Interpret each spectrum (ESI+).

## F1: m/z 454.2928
313.274;100 = C19H37O3+
263.105;89
249.089;39 = C10H18O5P+
405.185;34
111.081;32 = C7H11O+
345.169;28
257.154;27
119.086;26 = C9H11+
285.149;25
133.101;25 = C10H13+
327.160;25
387.220;23
373.205;23
95.086;21 = C7H11+
171.117;20 = C13H15+
143.070;20 = C7H11O3+
121.101;20 = C9H13+
313.143;20 = C12H26O7P+
105.070;19 = C8H9+
373.164;19
93.071;19 = C7H9+
107.086;19 = C8H11+
341.175;18
267.139;18
253.122;18
135.081;18 = C9H11O+
313.180;17
145.102;17 = C11H13+
Best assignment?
[M+H]+ of LPE 16:0, C21H44NO7P (rule-based lipid annotation). RT = 10.2 min

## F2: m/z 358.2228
309.171;100 = C17H25O5+ (CH7NO lost)
281.177;52 = C16H25O4+ (C2H7NO2 lost)
341.198;35 = C18H29O6+ (NH3 lost)
221.153;33
231.138;22 = C15H19O2+
249.149;20 = C15H21O3+
263.165;19 = C16H23O3+ (C2H9NO3 lost)
277.144;16 = C16H21O4+ (C2H11NO2 lost)
161.133;16 = C12H17+
241.236;15
217.122;15
259.132;14
189.128;12 = C13H17O+
133.101;12 = C10H13+
119.086;12 = C9H11+
269.248;11
171.117;10 = C13H15+
109.102;10 = C8H13+
107.086;9 = C8H11+
203.144;9
95.086;9 = C7H11+
147.117;9 = C11H15+
161.097;9 = C11H13O+
323.195;9
185.133;9 = C14H17+
121.102;8 = C9H13+
81.071;8 = C6H9+
123.117;8 = C9H15+
Best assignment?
Likely formula C18H28O6 ([M+NH4]+, ion C18H32NO6+). RT = 10.2 min

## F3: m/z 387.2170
387.219;100 = C23H31O5+ (precursor)
355.191;47 = C22H27O4+ (CH4O lost)
327.196;46 = C21H27O3+ (C2H4O2 lost)
295.133;45
309.185;43 = C21H25O2+ (C2H6O3 lost)
327.159;41
295.169;33 = C20H23O2+ (C3H8O3 lost)
267.139;33 = C18H19O2+
355.153;31
281.154;31 = C19H21O2+
253.123;31 = C17H17O2+
225.128;30 = C16H17O+
133.101;29 = C10H13+
171.117;28 = C13H15+
239.143;27 = C17H19O+
157.101;27 = C12H13+
313.143;26
313.174;26
119.086;26 = C9H11+
183.116;26
253.158;24
211.148;24 = C16H19+
107.086;23 = C8H11+
221.134;23
211.113;22 = C15H15O+
95.086;22 = C7H11+
145.101;22 = C11H13+
109.102;21 = C8H13+
What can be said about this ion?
The ion is C23H31O5+. RT = 10.2 min

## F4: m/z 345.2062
271.170;100 = C18H23O2+ (C3H6O2 lost)
345.207;62 = C21H29O4+ (precursor)
285.149;56 = C18H21O3+ (C3H8O lost)
313.181;47 = C20H25O3+ (CH4O lost)
285.185;47 = C19H25O2+ (C2H4O2 lost)
313.144;37
225.128;35 = C16H17O+
253.122;34
211.112;34 = C15H15O+
295.170;31 = C20H23O2+ (CH6O2 lost)
328.082;31
267.174;29
289.106;28
197.132;28 = C15H17+
183.117;28 = C14H15+
253.159;28 = C18H21O+ (C3H8O3 lost)
327.196;27 = C21H27O3+ (H2O lost)
171.116;24
271.134;24 = C17H19O3+ (C4H10O lost)
105.034;22 = C7H5O+
225.164;22
211.148;21 = C16H19+
299.201;21 = C20H27O2+ (CH2O2 lost)
239.180;20 = C18H23+
159.117;20 = C12H15+
119.086;20 = C9H11+
267.139;19 = C18H19O2+ (C3H10O2 lost)
243.139;19 = C16H19O2+
What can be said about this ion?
The ion is C21H29O4+. RT = 10.2 min

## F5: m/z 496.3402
184.074;100 = C5H15NO4P+
104.107;89 = C5H14NO+
86.097;19 = C5H12N+
496.340;19 = C24H51NO7P+ (precursor)
478.330;9 = C24H49NO6P+ (H2O lost)
125.000;9 = C2H6O4P+
313.274;2
Annotation?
Lipid: LPC 16:0 (C24H50NO7P, [M+H]+). RT = 10.3 min

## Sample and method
Source given for the study: environmental samples
MS platform: Q Exactive
Preparation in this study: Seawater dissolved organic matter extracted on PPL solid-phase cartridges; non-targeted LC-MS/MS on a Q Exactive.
Extract: PPL solid-phase extraction
Setting: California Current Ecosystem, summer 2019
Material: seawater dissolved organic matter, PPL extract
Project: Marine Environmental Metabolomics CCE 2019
